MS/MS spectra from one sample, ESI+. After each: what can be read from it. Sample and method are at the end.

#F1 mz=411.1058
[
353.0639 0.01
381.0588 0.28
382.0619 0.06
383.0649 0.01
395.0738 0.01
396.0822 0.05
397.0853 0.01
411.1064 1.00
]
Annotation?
Likely formula C20H20O8 ([M+Na]+, ion C20H20NaO8+). Observed at 4.2 min.
Peaks: 381.0588 = C18H14NaO8+ (C2H6 lost); 396.0822 = C19H17NaO8+•; 411.1064 = C20H20NaO8+ precursor

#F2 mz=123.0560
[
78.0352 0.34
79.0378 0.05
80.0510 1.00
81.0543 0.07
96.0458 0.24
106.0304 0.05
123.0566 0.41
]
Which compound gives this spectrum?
Ion formula C6H7N2O+; adduct and structure open. Observed at 0.3 min.
Peaks: 78.0352 = C5H4N+ (CH3NO lost); 80.0510 = C5H6N+ (HNCO lost); 96.0458 = C5H6NO+ (HCN lost); 106.0304 = C6H4NO+ (NH3 lost); 123.0566 = C6H7N2O+ precursor

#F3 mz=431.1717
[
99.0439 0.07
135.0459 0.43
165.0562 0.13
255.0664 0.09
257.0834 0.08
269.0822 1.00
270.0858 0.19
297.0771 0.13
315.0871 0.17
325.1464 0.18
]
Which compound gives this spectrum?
Ion formula C23H27O8+; adduct and structure open. Observed at 4.7 min.
Peaks: 99.0439 = C5H7O2+; 135.0459 = C8H7O2+; 165.0562 = C9H9O3+; 255.0664 = C15H11O4+; 257.0834 = C15H13O4+; 269.0822 = C16H13O4+; 297.0771 = C17H13O5+; 315.0871 = C17H15O6+; 325.1464 = C20H21O4+

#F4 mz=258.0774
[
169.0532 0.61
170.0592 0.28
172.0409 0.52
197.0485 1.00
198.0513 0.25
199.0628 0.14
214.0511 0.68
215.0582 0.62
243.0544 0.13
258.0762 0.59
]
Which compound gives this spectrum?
Likely formula C14H11NO4 ([M+H]+, ion C14H12NO4+). Observed at 3.6 min.
Peaks: 169.0532 = C11H7NO+•; 172.0409 = C10H6NO2+ (C4H6O2 lost); 197.0485 = C12H7NO2+•; 214.0511 = C12H8NO3+ (C2H4O lost); 215.0582 = C12H9NO3+•; 243.0544 = C13H9NO4+•; 258.0762 = C14H12NO4+ precursor

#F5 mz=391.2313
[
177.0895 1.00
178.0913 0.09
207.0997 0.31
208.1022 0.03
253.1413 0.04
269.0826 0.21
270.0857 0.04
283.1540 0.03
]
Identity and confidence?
Best structure, with high confidence: Hexa(methoxymethyl)melamine, COCN(COC)c1nc(N(COC)COC)nc(N(COC)COC)n1 (C15H30N6O6, [M+H]+). Observed at 3.7 min.
Candidates for C15H30N6O6 [M+H]+, with the chance of each: Hexa(methoxymethyl)melamine, COCN(COC)c1nc(N(COC)COC)nc(N(COC)COC)n1, p=90%; something else, p=10%
Peaks: 177.0895 = C7H9N6+

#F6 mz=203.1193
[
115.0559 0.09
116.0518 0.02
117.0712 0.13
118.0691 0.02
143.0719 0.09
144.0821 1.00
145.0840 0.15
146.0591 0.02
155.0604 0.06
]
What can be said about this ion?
Ion formula probably C12H15N2O+. Possibly formed in the source. Observed at 3.1 min.
Peaks: 115.0559 = C9H7+ (C3H8N2O lost); 117.0712 = C9H9+ (C3H6N2O lost); 144.0821 = C10H10N+ (C2H5NO lost)

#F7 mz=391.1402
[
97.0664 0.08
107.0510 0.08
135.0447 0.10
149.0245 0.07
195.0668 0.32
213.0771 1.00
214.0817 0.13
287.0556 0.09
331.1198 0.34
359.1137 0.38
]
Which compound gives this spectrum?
Likely formula C20H22O8 ([M+H]+, ion C20H23O8+). Observed at 4.3 min.
Peaks: 97.0664 = C6H9O+; 135.0447 = C8H7O2+; 149.0245 = C8H5O3+; 195.0668 = C10H11O4+; 213.0771 = C10H13O5+; 287.0556 = C15H11O6+; 331.1198 = C18H19O6+ (C2H4O2 lost); 359.1137 = C19H19O7+ (CH4O lost)

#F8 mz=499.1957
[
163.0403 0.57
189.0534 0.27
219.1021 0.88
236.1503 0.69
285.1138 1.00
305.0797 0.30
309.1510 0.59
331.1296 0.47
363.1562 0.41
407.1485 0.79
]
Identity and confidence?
Likely formula C25H32O9 ([M+Na]+, ion C25H32NaO9+). Class: Benzene and substituted derivatives. Observed at 4.8 min.
Peaks: 163.0403 = C9H7O3+; 189.0534 = C9H10NaO3+; 285.1138 = C17H17O4+; 305.0797 = C17H14NaO4+; 309.1510 = C20H21O3+; 407.1485 = C22H24NaO6+ (C3H8O3 lost)

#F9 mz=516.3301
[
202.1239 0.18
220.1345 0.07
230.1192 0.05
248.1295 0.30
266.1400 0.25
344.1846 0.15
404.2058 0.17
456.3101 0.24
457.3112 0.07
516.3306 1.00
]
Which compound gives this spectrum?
Likely formula C28H47NO6 ([M+Na]+, ion C28H47NNaO6+). Observed at 6.3 min.
Peaks: 202.1239 = C13H16NO+; 220.1345 = C13H18NO2+; 230.1192 = C14H16NO2+; 248.1295 = C14H18NO3+; 266.1400 = C14H20NO4+; 344.1846 = C18H27NNaO4+; 404.2058 = C20H31NNaO6+; 456.3101 = C26H43NNaO4+ (C2H4O2 lost); 516.3306 = C28H47NNaO6+ precursor

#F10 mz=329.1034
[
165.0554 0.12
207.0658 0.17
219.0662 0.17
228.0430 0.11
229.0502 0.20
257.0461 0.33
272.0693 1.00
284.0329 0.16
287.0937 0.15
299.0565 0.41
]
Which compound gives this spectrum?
Likely formula C18H16O6 ([M+H]+, ion C18H17O6+). Observed at 4.0 min.
Candidates for C18H16O6 [M+H]+, with the chance of each: (3,6-dimethoxy-8-methyl-9-oxoxanthen-1-yl) acetate, COc1cc(C)c2c(=O)c3c(OC(C)=O)cc(OC)cc3oc2c1, p=6%; (6,8-dimethoxy-4-methyl-9-oxoxanthen-3-yl) acetate, COc1cc(OC)c2c(=O)c3ccc(OC(C)=O)c(C)c3oc2c1, p=4%; something else, p=90%
Peaks: 165.0554 = C9H9O3+; 207.0658 = C11H11O4+; 219.0662 = C12H11O4+; 228.0430 = C13H8O4+•; 229.0502 = C13H9O4+; 257.0461 = C14H9O5+ (C4H8O lost); 272.0693 = C15H12O5+•; 287.0937 = C16H15O5+ (C2H2O lost); 299.0565 = C16H11O6+ (C2H6 lost)

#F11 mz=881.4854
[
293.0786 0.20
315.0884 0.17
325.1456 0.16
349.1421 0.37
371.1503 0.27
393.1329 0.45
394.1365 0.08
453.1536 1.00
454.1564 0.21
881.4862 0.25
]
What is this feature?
Unknown. Observed at 4.6 min.

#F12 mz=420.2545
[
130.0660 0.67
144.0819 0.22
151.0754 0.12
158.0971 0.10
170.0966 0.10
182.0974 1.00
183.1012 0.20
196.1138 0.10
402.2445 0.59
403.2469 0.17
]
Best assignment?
Likely formula C27H33NO3 ([M+H]+, ion C27H34NO3+). Observed at 5.4 min.
Candidates for C27H33NO3 [M+H]+, with the chance of each: 13-Desoxypaxilline, CC(C)(O)C1OC2CCC3(C)C(CCC4Cc5c([nH]c6ccccc56)C43C)C2=CC1=O, p=16%; CC(C)C1OC2CCC3(C)C(O)(CCC4Cc5c([nH]c6ccccc56)C43C)C2=CC1=O (in silico), p=4%; something else, p=80%
Peaks: 130.0660 = C9H8N+; 144.0819 = C10H10N+; 151.0754 = C9H11O2+; 158.0971 = C11H12N+; 170.0966 = C12H12N+; 182.0974 = C13H12N+; 196.1138 = C14H14N+; 402.2445 = C27H32NO2+ (H2O lost)

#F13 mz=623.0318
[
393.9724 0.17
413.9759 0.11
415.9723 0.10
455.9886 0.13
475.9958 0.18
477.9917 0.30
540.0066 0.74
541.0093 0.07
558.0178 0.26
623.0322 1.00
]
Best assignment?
No confident match or formula. Observed at 2.7 min.

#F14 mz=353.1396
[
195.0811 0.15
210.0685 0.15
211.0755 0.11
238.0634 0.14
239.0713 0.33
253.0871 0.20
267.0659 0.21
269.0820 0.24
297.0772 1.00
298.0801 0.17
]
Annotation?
Ion formula C21H21O5+; adduct and structure open. Observed at 4.9 min.
Peaks: 195.0811 = C14H11O+; 210.0685 = C14H10O2+•; 238.0634 = C15H10O3+•; 239.0713 = C15H11O3+; 253.0871 = C16H13O3+; 267.0659 = C16H11O4+ (C5H10O lost); 269.0820 = C16H13O4+ (C5H8O lost); 297.0772 = C17H13O5+ (C4H8 lost)

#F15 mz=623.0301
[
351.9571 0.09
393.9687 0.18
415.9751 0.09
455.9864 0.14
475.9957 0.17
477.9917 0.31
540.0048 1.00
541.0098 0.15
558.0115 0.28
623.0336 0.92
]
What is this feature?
No annotation. Observed at 4.3 min.

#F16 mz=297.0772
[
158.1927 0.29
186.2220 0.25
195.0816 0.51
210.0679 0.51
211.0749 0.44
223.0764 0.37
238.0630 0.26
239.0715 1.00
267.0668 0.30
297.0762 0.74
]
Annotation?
Ion formula C17H13O5+; adduct and structure open. Observed at 4.9 min.
Peaks: 195.0816 = C14H11O+; 210.0679 = C14H10O2+•; 223.0764 = C15H11O2+ (C2H2O3 lost); 238.0630 = C15H10O3+•; 239.0715 = C15H11O3+ (C2H2O2 lost); 267.0668 = C16H11O4+ (CH2O lost); 297.0762 = C17H13O5+ precursor

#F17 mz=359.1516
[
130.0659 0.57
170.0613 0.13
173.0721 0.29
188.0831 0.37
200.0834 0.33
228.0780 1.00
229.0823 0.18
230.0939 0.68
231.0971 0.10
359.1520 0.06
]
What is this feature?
Likely formula C21H18N4O2 ([M+H]+, ion C21H19N4O2+). Observed at 3.8 min.
Candidates for C21H18N4O2 [M+H]+, with the chance of each: Fumiquinazoline F, CC1N=C(O)C(Cc2c[nH]c3ccccc23)n2c1nc1ccccc1c2=O, p=30%; CC1C(=O)NC(Cc2c[nH]c3ccccc23)c2nc3ccccc3c(=O)n21, p=5%; CC1NC(=O)C(Cn2ccc3ccccc32)n2c1nc1ccccc1c2=O, p=4%; CN1Cc2nc3ccccc3c(=O)n2C(Cc2c[nH]c3ccccc23)C1=O (in silico), p=3%; something else, p=58%
Peaks: 130.0659 = C9H8N+; 170.0613 = C11H8NO+; 173.0721 = C10H9N2O+; 188.0831 = C10H10N3O+; 200.0834 = C11H10N3O+; 228.0780 = C12H10N3O2+; 230.0939 = C12H12N3O2+; 359.1520 = C21H19N4O2+ precursor

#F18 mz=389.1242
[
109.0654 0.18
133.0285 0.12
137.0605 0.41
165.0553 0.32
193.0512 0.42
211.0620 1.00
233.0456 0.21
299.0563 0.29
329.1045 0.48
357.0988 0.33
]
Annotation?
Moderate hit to 3-O-methylfunicone, CC=Cc1occ(C(=O)c2c(OC)cc(OC)cc2C(=O)OC)c(=O)c1OC; C20H20O8 as [M+H]+. The formula is firmer than the structure. Observed at 4.2 min.
Peaks: 109.0654 = C7H9O+; 133.0285 = C8H5O2+; 165.0553 = C9H9O3+; 193.0512 = C10H9O4+; 211.0620 = C10H11O5+; 233.0456 = C12H9O5+; 299.0563 = C16H11O6+ (C4H10O2 lost); 329.1045 = C18H17O6+ (C2H4O2 lost); 357.0988 = C19H17O7+ (CH4O lost)

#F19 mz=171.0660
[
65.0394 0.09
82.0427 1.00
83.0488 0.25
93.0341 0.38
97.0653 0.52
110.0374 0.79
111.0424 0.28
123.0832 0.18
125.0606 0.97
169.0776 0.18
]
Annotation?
Likely formula C8H10O4 ([M+H]+, ion C8H11O4+). Observed at 2.5 min.
Candidates for C8H10O4 [M+H]+, with the chance of each: Penicillic acid, C=C(C)C(=O)C(=CC(=O)O)OC, p=46%; 5-hydroxy-4-methoxy-5-prop-1-en-2-ylfuran-2-one, C=C(C)C1(O)OC(=O)C=C1OC, p=8%; Aspersclerotiorone G, C=C(OC)C1(O)OC(=O)C=C1C, p=6%; 3-methoxy-6,6-dimethylpyran-2,5-dione, COC1=CC(=O)C(C)(C)OC1=O, p=5%; something else, p=35%
Peaks: 65.0394 = C5H5+; 93.0341 = C6H5O+ (C2H6O3 lost); 97.0653 = C6H9O+ (C2H2O3 lost); 110.0374 = C6H6O2+•; 125.0606 = C7H9O2+ (CH2O2 lost)

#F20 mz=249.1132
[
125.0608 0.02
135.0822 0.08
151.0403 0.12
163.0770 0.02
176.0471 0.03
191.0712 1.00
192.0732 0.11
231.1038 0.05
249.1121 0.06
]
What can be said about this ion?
Likely formula C14H16O4 ([M+H]+, ion C14H17O4+). Observed at 3.3 min.
Peaks: 135.0822 = C9H11O+; 151.0403 = C8H7O3+ (C6H10O lost); 191.0712 = C11H11O3+ (C3H6O lost); 231.1038 = C14H15O3+ (H2O lost); 249.1121 = C14H17O4+ precursor

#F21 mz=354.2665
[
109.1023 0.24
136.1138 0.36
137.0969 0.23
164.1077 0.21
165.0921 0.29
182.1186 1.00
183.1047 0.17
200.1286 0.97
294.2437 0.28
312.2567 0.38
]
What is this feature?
Ion formula C20H36NO4+; adduct and structure open. Observed at 5.1 min.
Peaks: 109.1023 = C8H13+; 136.1138 = C9H14N+; 137.0969 = C9H13O+; 164.1077 = C10H14NO+; 165.0921 = C10H13O2+; 182.1186 = C10H16NO2+; 183.1047 = C13H13N+•; 200.1286 = C10H18NO3+; 294.2437 = C18H32NO2+ (C2H4O2 lost); 312.2567 = C18H34NO3+ (C2H2O lost)

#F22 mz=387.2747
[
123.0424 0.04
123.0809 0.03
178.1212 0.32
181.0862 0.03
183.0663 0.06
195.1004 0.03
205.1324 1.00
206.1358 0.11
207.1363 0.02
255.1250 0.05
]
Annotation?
Ion formula C20H36N4NaO2+; adduct and structure open. Observed at 3.3 min.
Peaks: 178.1212 = C9H17NNaO+; 205.1324 = C10H18N2NaO+

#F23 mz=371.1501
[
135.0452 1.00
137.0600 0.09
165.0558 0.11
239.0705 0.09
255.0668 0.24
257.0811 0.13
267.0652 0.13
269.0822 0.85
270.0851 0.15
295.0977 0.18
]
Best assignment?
Likely formula C21H22O6 ([M+H]+, ion C21H23O6+). Observed at 4.6 min.
Peaks: 135.0452 = C8H7O2+; 165.0558 = C9H9O3+; 239.0705 = C15H11O3+; 255.0668 = C15H11O4+; 257.0811 = C15H13O4+; 269.0822 = C16H13O4+; 295.0977 = C18H15O4+ (C3H8O2 lost)

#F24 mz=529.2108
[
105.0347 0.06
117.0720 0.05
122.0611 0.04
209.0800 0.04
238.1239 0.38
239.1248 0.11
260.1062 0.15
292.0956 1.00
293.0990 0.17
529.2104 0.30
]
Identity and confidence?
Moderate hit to Asperphenamate, O=C(NC(COC(=O)C(Cc1ccccc1)NC(=O)c1ccccc1)Cc1ccccc1)c1ccccc1; C32H30N2O4 as [M+Na]+. The formula is firmer than the structure. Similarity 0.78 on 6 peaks. Observed at 5.0 min.
Peaks: 105.0347 = C7H5O+; 122.0611 = C7H8NO+; 238.1239 = C16H16NO+; 260.1062 = C16H15NNaO+; 292.0956 = C16H15NNaO3+; 529.2104 = C32H30N2NaO4+ precursor

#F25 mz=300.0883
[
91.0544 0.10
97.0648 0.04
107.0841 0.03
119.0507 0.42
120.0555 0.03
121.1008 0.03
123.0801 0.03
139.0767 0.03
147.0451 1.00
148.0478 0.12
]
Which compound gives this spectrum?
Formula C16H13NO5, ion [M+H]+. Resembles Avenanthramide A (O=C(C=Cc1ccc(O)cc1)Nc1ccc(O)cc1C(=O)O) but not peak for peak; possibly an isomer. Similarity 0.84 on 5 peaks. Observed at 3.3 min.
Peaks: 91.0544 = C7H7+; 119.0507 = C8H7O+; 147.0451 = C9H7O2+

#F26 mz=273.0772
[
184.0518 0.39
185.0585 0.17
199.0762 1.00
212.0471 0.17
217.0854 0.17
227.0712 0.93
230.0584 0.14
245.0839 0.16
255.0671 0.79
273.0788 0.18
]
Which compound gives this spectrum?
Ion formula C15H13O5+; adduct and structure open. Observed at 3.5 min.
Peaks: 199.0762 = C13H11O2+ (C2H2O3 lost); 212.0471 = C13H8O3+•; 227.0712 = C14H11O3+ (CH2O2 lost); 230.0584 = C13H10O4+•; 245.0839 = C14H13O4+ (CO lost); 255.0671 = C15H11O4+ (H2O lost); 273.0788 = C15H13O5+ precursor

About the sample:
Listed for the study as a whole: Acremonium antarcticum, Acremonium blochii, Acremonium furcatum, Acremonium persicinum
Instrument: impact HD
Preparation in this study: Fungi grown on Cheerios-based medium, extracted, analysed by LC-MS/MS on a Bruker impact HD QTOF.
Method: LC-MS/MS, Bruker impact HD
Medium: Cheerios-based medium
Data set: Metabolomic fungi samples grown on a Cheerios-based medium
Tags: Metabolomic, fungi, Microbes, Cheerios
Accession: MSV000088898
